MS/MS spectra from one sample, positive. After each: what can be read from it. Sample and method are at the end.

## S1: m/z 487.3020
high, 20-100% | 487.3020 [precursor]
mid, 5-20% | 469.2900 [C27H42NaO5+ (loss of H2O)]
low, 0-5% | 81.0697 [C6H9+] 95.0854 [C7H11+] 97.0647 [C6H9O+] 107.0854 [C8H11+] 121.1009 172.0389 190.0494 221.0779 [C10H14NaO4+] 321.1806 334.0083 390.0707 409.2724 [C27H37O3+ (loss of H7NaO3)] 427.2848 [C27H39O4+ (loss of H5NaO2)] 446.1331 468.2754 470.2954
Assignment: C27H44NaO6+; most likely C27H44O6 as [M+Na]+. No structure assigned. Confidence 0.92. It comes off at 5.9 min.
Possible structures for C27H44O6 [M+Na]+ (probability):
22% Ecdysone, CC(C(O)CCC(C)(C)O)C1CCC2(O)C3=CC(=O)C4CC(O)C(O)CC4(C)C3CCC12C
12% CC(C)(O)CCC(O)C(C)(O)C1CCC2C3=CC(=O)C4CC(O)C(O)CC4(C)C3CCC21C
5% 2-Deoxy-20-hydroxyecdysone, CC(C)(O)CCC(O)C(C)(O)C1CCC2(O)C3=CC(=O)C4CC(O)CCC4(C)C3CCC12C
5% CC(C(O)CCC(C)(C)O)C1CCC2C3=CC(=O)C4CC(O)C(O)CC4(C)C3C(O)CC21C
4% Ponasterone A, CC(C)CCC(O)C(C)(O)C1CCC2(O)C3=CC(=O)C4CC(O)C(O)CC4(C)C3CCC12C
52% none of these

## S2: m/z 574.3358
high, 20-100% | 69.0698 [C5H9+] 81.0697 [C6H9+] 83.0853 [C6H11+] 88.0391 [C3H6NO2+] 95.0854 [C7H11+] 109.0646 [C7H9O+] 119.0853 [C9H11+] 134.0446 [C4H8NO4+] 149.1322 [C11H17+] 191.1063 [C12H15O2+] 242.1017 [C11H16NO5+] 260.1124 [C11H18NO6+] 315.2310 [C21H31O2+] 574.3367 [precursor]
mid, 5-20% | 125.1322 [C9H17+] 127.0750 [C7H11O2+] 219.2106 [C16H27+] 237.0132
Assignment: Composition C32H48NO8+; not identified further. Confidence 0.97. It comes off at 6.5 min.

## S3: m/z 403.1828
high, 20-100% | 236.0888 [C10H15NNaO4+ (loss of C9H13NO2)] 403.1832 [precursor]
mid, 5-20% | 237.0923 245.1510 [C14H22NaO2+ (loss of C5H6N2O4)] 356.1846 385.2022
low, 0-5% | 362.1937 384.1806
Assignment: Composition C19H28N2NaO6+; not identified further. Another ion of the same compound would help confirm this. Confidence 0.92. It comes off at 4.4 min.

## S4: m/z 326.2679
high, 20-100% | 82.0650 [C5H8N+] 110.0599 [C6H8NO+] 308.2577 [C19H34NO2+ (loss of H2O)]
mid, 5-20% | 69.0335 [C4H5O+] 69.0698 [C5H9+] 80.0493 [C5H6N+] 81.0698 [C6H9+] 93.0697 [C7H9+] 94.0650 [C6H8N+] 95.0854 [C7H11+] 105.0697 [C8H9+] 107.0853 [C8H11+] 109.1011 [C8H13+] 112.0755 [C6H10NO+] 290.2474 [C19H32NO+ (loss of 2 H2O)] 291.1985 309.2605 326.2686 [precursor]
Assignment: Composition C19H36NO3+; not identified further. Confidence 1.00. It comes off at 5.5 min.

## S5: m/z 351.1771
high, 20-100% | 213.1269 [C15H17O+ (loss of C2H11NaO5)] 231.1374 [C15H19O2+ (loss of C2H9NaO4)]
mid, 5-20% | 103.0387 [C4H7O3+] 145.0645 [C10H9O+] 175.0750 [C11H11O2+ (loss of C6H17NaO4)] 203.1426 [C14H19O+ (loss of C3H9NaO5)] 214.1303 232.1408 351.1806 [precursor]
low, 0-5% | 109.1009 [C8H13+] 185.1318 [C14H17+ (loss of C3H11NaO6)]
Assignment: Composition C17H28NaO6+; not identified further. Another ion of the same compound would help confirm this. Confidence 0.92. It comes off at 4.8 min.

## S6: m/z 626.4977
high, 20-100% | 67.0542 [C5H7+] 69.0698 [C5H9+] 79.0541 [C6H7+] 81.0698 [C6H9+] 83.0854 [C6H11+] 93.0698 [C7H9+] 95.0854 [C7H11+] 97.0647 [C6H9O+] 97.1010 [C7H13+] 99.0803 [C6H11O+] 109.1011 [C8H13+] 121.1010 139.1115 [C9H15O+] 173.1169 [C9H17O3+] 198.1122 [C10H16NO3+] 275.2000 [C18H27O2+] 283.2625 [C18H35O2+] 293.2106 [C18H29O3+]
Assignment: Best ion formula, uncertain: C36H68NO7+. Another ion of the same compound would help confirm this. Confidence 0.75. It comes off at 8.4 min.

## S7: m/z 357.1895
high, 20-100% | 85.0282 [C4H5O2+] 99.0439 [C5H7O2+] 121.1009 133.1009 [C10H13+] 145.1008 [C11H13+] 159.1164 [C12H15+ (loss of C6H14O7)] 161.0956 [C11H13O+ (loss of C7H16O6)] 163.1113 [C11H15O+ (loss of C7H14O6)] 175.1115 [C12H15O+ (loss of C6H14O6)] 177.1269 [C12H17O+ (loss of C6H12O6)] 179.1062 [C11H15O2+ (loss of C7H14O5)] 195.1374 [C12H19O2+ (loss of C6H10O5)] 205.1216 [C13H17O2+ (loss of C5H12O5)] 219.1374 [C14H19O2+ (loss of C4H10O5)] 267.1375 [C18H19O2+ (loss of H10O5)] 285.1478 [C18H21O3+ (loss of H8O4)] 303.1582 [C18H23O4+ (loss of 3 H2O)] 321.1689 [C18H25O5+ (loss of 2 H2O)]
Assignment: C18H29O7+; most likely C18H28O7 as [M+H]+. No structure assigned. Confidence 0.80. It comes off at 3.8 min.

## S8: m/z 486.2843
high, 20-100% | 172.0390 [C10H6NO2+] 190.0495 [C10H8NO3+] 468.2737 [C28H38NO5+ (loss of H2O)] 486.2855 [precursor]
mid, 5-20% | 125.0959 [C8H13O+] 133.1009 [C10H13+] 146.0598 [C9H8NO+] 191.0531 259.2052 [C18H27O+] 287.2001 [C19H27O2+ (loss of C9H13NO4)] 390.0705 446.1330 450.2633 [C28H36NO4+ (loss of 2 H2O)] 469.2774
low, 0-5% | 107.0853 [C8H11+] 217.1943 [C16H25+]
Assignment: Best ion formula, uncertain: C28H40NO6+. Confidence 0.81. It comes off at 5.8 min.

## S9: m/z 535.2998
high, 20-100% | 156.1015 [C8H14NO2+] 198.1120 [C10H16NO3+] 274.1796 [C17H24NO2+] 284.1637 [C18H22NO2+] 292.1899 [C17H26NO3+] 302.1741 [C18H24NO3+] 320.1846 [C18H26NO4+] 338.1952 [C18H28NO5+ (loss of C10H15NO3)] 404.2054 [C22H30NO6+ (loss of C6H13NO2)] 517.2896 [C28H41N2O7+ (loss of H2O)]
mid, 5-20% | 86.0962 [C5H12N+] 147.0801 [C10H11O+] 161.0956 [C11H13O+] 168.1014 [C9H14NO2+] 189.0906 [C12H13O2+] 303.1786 518.2936 535.3072
Assignment: Formula C28H42N2O8 ([M+H]+), rings plus double bonds: 9. No structure assigned. It comes off at 4.4 min.

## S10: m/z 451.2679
high, 20-100% | 81.0697 [C6H9+] 85.0646 [C5H9O+] 93.0697 [C7H9+] 95.0853 [C7H11+] 105.0696 [C8H9+] 107.0853 [C8H11+] 109.1009 [C8H13+] 111.0802 [C7H11O+] 119.0853 [C9H11+] 121.1008 133.1009 [C10H13+] 135.1165 [C10H15+] 159.1163 [C12H15+] 161.1321 [C12H17+] 401.1922 415.2476 [C25H35O5+ (loss of 2 H2O)] 419.2033 433.2572 [C25H37O6+ (loss of H2O)]
Assignment: Best ion formula, uncertain: C25H39O7+. Confidence 0.88. It comes off at 4.5 min.

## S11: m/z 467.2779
high, 20-100% | 85.0647 [C5H9O+] 97.0647 [C6H9O+] 109.1010 [C8H13+] 111.0803 [C7H11O+] 113.0595 [C6H9O2+] 119.0853 [C9H11+] 237.1270 [C17H17O+] 251.1425 [C18H19O+] 269.1540 [C18H21O2+ (loss of C11H18O3)] 283.1688 [C19H23O2+ (loss of C10H16O3)] 295.1687 [C20H23O2+ (loss of C9H16O3)] 311.1995 [C21H27O2+ (loss of C8H12O3)] 407.2573 [C27H35O3+ (loss of C2H4O2)] 449.2680 [C29H37O4+ (loss of H2O)] 467.2779 [precursor]
mid, 5-20% | 95.0490 [C6H7O+] 99.0803 [C6H11O+] 293.1534 [C20H21O2+ (loss of C9H18O3)]
Assignment: Composition C29H39O5+; not identified further. Confidence 0.98. It comes off at 5.8 min.

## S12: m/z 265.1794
high, 20-100% | 107.0853 [C8H11+ (loss of C8H14O3)] 109.1010 [C8H13+ (loss of C8H12O3)] 119.0853 [C9H11+ (loss of C7H14O3)] 121.1009 133.1009 [C10H13+ (loss of C6H12O3)] 139.0750 145.1008 [C11H13+ (loss of C5H12O3)] 159.1165 [C12H15+ (loss of C4H10O3)] 161.0957 [C11H13O+ (loss of C5H12O2)] 167.1062 177.0906 [C11H13O2+ (loss of C5H12O)] 179.1062 [C11H15O2+ (loss of C5H10O)] 187.1477 [C14H19+ (loss of C2H6O3)] 201.1634 [C15H21+ (loss of CH2O2 + H2O)] 219.1738 [C15H23O+ (loss of CH2O2)] 229.1581 [C16H21O+ (loss of 2 H2O)] 247.1687 [C16H23O2+ (loss of H2O)]
mid, 5-20% | 93.0697 [C7H9+ (loss of C9H16O3)]
Assignment: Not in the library, but it fragments like 9a-hydroxy-3,4a,5-trimethyl-5,6,7,8,8a,9-hexahydro-4H-benzo[f][1]benzofuran-2-one (CC1=C2CC3(C)C(C)CCCC3CC2(O)OC1=O) offset by +14.0157 = +CH2. (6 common, 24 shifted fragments) So [M+H]+ of C16H24O3. The scaffold is a hypothesis. It comes off at 4.1 min.

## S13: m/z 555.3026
high, 20-100% | 555.3022 [precursor]
mid, 5-20% | 220.0939 [C10H15NNaO3+] 304.1902 [C18H26NO3+] 326.1721 [C18H25NNaO3+] 423.1884 [C22H28N2NaO5+ (loss of C7H16O2)] 523.2756 [C28H40N2NaO6+ (loss of CH4O)]
low, 0-5% | 168.1017 [C9H14NO2+] 176.0317 [C7H7NNaO3+] 191.1064 [C12H15O2+] 206.1174 [C12H16NO2+] 232.0941 [C11H15NNaO3+] 244.0939 [C12H15NNaO3+] 262.1048 [C12H17NNaO4+] 368.1820 [C20H27NNaO4+ (loss of C9H17NO3)] 409.1718 [C21H26N2NaO5+ (loss of C8H18O2)] 513.2818 [C28H42NaO7+ (loss of CH2N2)] 514.1735 516.2906 [C27H43NNaO7+ (loss of C2HN)]
Assignment: C29H44N2NaO7+; most likely C29H44N2O7 as [M+Na]+. No structure assigned. Confidence 0.91. It comes off at 5.8 min.

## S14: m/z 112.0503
high, 20-100% | 112.0504 [precursor]
mid, 5-20% | 69.0334 70.0286 [C3H4NO+ (loss of CH2N2)] 95.0238 [C4H3N2O+ (loss of NH3)] 96.0077
low, 0-5% | 55.0544 56.0497 [C3H6N+ (loss of CN2O)] 67.0542 68.0494 69.0446 [C3H5N2+ (loss of HNCO)] 70.0650 71.0490 71.9401 82.0108 83.0491 83.0602 84.0149 95.0490
Assignment: C4H6N3O+; most likely C4H5N3O as [M+H]+. No structure assigned. Class: Diazines. Confidence 0.99. It comes off at 0.3 min.
Possible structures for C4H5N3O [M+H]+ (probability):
35% Isocytosine, Nc1nc(=O)cc[nH]1
13% Cytosine, N=c1ccnc(O)[nH]1
7% 1,3-dihydro-1,3,5-triazepin-2-one, O=C1NC=CN=CN1
45% none of these

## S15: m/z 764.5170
high, 20-100% | 81.0698 [C6H9+] 95.0854 [C7H11+] 120.9659 164.0080 [C2H8NNaO4P+] 184.0731 185.0767 457.2316 [C21H39NaO7P+] 459.2465 [C21H41NaO7P+] 575.5020 [C37H67O4+ (loss of C4H9NNaO4P)]
mid, 5-20% | 67.0543 [C5H7+] 109.1010 [C8H13+] 116.1068 [C6H14NO+] 186.0775 337.2732 [C21H37O3+] 426.2371 [C20H38NNaO5P+] 458.2354 623.4990 [C39H68NaO4+ (loss of C2H8NO4P)] 764.5116 [precursor]
Assignment: Composition C41H76NNaO8P+; not identified further. Class: Glycerophospholipids. Another ion of the same compound would help confirm this. Confidence 0.94. It comes off at 12.1 min.

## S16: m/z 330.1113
high, 20-100% | 184.0787 [C9H14NOS+ (loss of C4H6N2O4)] 227.0843 [C10H15N2O2S+ (loss of C3H5NO3)] 255.0792 [C11H15N2O3S+ (loss of C2H5NO2)] 284.1055 [C12H18N3O3S+ (loss of CH2O2)] 330.1106 [precursor]
mid, 5-20% | 116.0162 [C4H6NOS+] 144.0805 [C10H10N+ (loss of C3H10N2O5S)] 199.0896 [C9H15N2OS+ (loss of C4H5NO4)] 228.0871 312.1006 [C13H18N3O4S+ (loss of H2O)]
low, 0-5% | 86.0962 [C5H12N+] 285.1099
Assignment: Best ion formula, uncertain: C13H20N3O5S+. Confidence 0.51. It comes off at 3.5 min.

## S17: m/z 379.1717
high, 20-100% | 361.1613 [C18H26NaO6+ (loss of H2O)] 379.1714 [precursor]
mid, 5-20% | 279.0945 362.1645
low, 0-5% | 120.0805
Assignment: C18H28NaO7+; most likely C18H28O7 as [M+Na]+. No structure assigned. Confidence 0.94. It comes off at 3.5 min.

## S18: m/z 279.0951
high, 20-100% | 67.0542 [C5H7+] 81.0697 [C6H9+ (loss of C5H7N2NaO5)] 95.0853 [C7H11+ (loss of C4H5N2NaO5)] 149.0229 [C8H5O3+ (loss of C3H11N2NaO2)] 279.0940 [precursor]
mid, 5-20% | 93.0695 [C7H9+ (loss of C4H7N2NaO5)] 107.0853 [C8H11+ (loss of C3H5N2NaO5)] 109.1010 [C8H13+ (loss of C3H3N2NaO5)] 121.1011 123.1164 [C9H15+ (loss of C2HN2NaO5)] 137.1321 233.0320 234.1121 237.9798 261.0753
low, 0-5% | 83.0853 [C6H11+ (loss of C5H5N2NaO5)] 217.0847 219.0643
Assignment: Composition C11H16N2NaO5+; not identified further. Another ion of the same compound would help confirm this. Confidence 0.94. It comes off at 0.8 min.

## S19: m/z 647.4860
high, 20-100% | 67.0543 [C5H7+] 71.0855 [C5H11+] 81.0698 [C6H9+] 95.0854 [C7H11+] 99.0803 [C6H11O+] 133.1010 [C10H13+] 141.0908 [C8H13O2+] 159.1165 [C12H15+] 177.1270 [C12H17O+] 179.1063 [C11H15O2+] 275.2000 [C18H27O2+] 337.2729 [C21H37O3+] 367.2468 [C21H35O5+] 629.4761 [C39H65O6+ (loss of H2O)] 647.4772
mid, 5-20% | 93.0698 [C7H9+] 121.1010 257.1896 [C18H25O+]
Assignment: Best ion formula, uncertain: C39H67O7+. Another ion of the same compound would help confirm this. Confidence 0.53. It comes off at 9.1 min.

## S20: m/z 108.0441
high, 20-100% | 53.0389 [C4H5+ (loss of C2HNO)] 67.0542 79.0541 80.0493 [C5H6N+ (loss of CO)] 108.0442 [precursor]
mid, 5-20% | 81.0334 [C5H5O+ (loss of HCN)] 81.0698 86.0062 91.0541
low, 0-5% | 95.0490 105.0698
Assignment: Composition C6H6NO+; not identified further. Confidence 0.92. It comes off at 2.8 min.

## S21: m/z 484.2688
high, 20-100% | 172.0389 [C10H6NO2+] 190.0495 [C10H8NO3+] 484.2682 [precursor]
mid, 5-20% | 146.0597 [C9H8NO+] 466.2587 [C28H36NO5+ (loss of H2O)]
low, 0-5% | 95.0853 [C7H11+] 107.0853 [C8H11+] 132.0441 [C8H6NO+] 133.1008 [C10H13+] 150.0546 [C8H8NO2+] 159.1164 [C12H15+] 164.0702 [C9H10NO2+] 185.1322 [C14H17+] 191.0529 203.1426 [C14H19O+] 243.1738 [C17H23O+] 436.2466 [C27H34NO4+ (loss of CH4O2)] 467.2599
Assignment: Composition C28H38NO6+; not identified further. Confidence 0.98. It comes off at 5.0 min.

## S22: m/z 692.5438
high, 20-100% | 57.0701 [C4H9+] 67.0543 [C5H7+] 69.0699 [C5H9+] 69.9966 81.0698 [C6H9+] 95.0853 [C7H11+] 107.0855 [C8H11+] 109.1011 [C8H13+] 119.0853 [C9H11+] 121.1007 125.0959 [C8H13O+] 133.1009 [C10H13+] 145.0965 275.2000 [C18H27O2+] 282.2781 [C18H36NO+] 337.2729 [C21H37O3+] 367.2463 [C21H35O5+] 629.4760
Assignment: Composition C39H75NNaO7+; not identified further. Another ion of the same compound would help confirm this. Confidence 0.92. It comes off at 9.8 min.

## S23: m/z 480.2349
high, 20-100% | 436.2082 [C24H31NNaO5+ (loss of C2H4O)] 480.2341 [precursor]
mid, 5-20% | 291.1948 [C18H27O3+ (loss of C8H8NNaO3)] 376.1873 [C22H27NNaO3+ (loss of C4H8O3)] 420.2140 [C24H31NNaO4+ (loss of C2H4O2)] 438.2280 [C26H32NO5+ (loss of H3NaO)] 439.2328 [C24H34NNaO5+•]
low, 0-5% | 81.0697 [C6H9+] 95.0853 [C7H11+] 184.0965 [C9H14NO3+] 210.0368 [C7H9NNaO5+] 299.1244 [C16H20NaO4+ (loss of C10H15NO2)] 348.1919 [C21H27NNaO2+ (loss of C5H8O4)] 437.2120 451.2816 452.2836 463.2821
Assignment: C26H35NNaO6+; most likely C26H35NO6 as [M+Na]+. No structure assigned. Confidence 0.94. It comes off at 5.8 min.

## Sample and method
Species: Alternaria
Instrument: Q Exactive
This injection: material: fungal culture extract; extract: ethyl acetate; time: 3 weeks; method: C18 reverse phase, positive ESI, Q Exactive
Title: Chemical and Genetic Fungal Diversity
Accession: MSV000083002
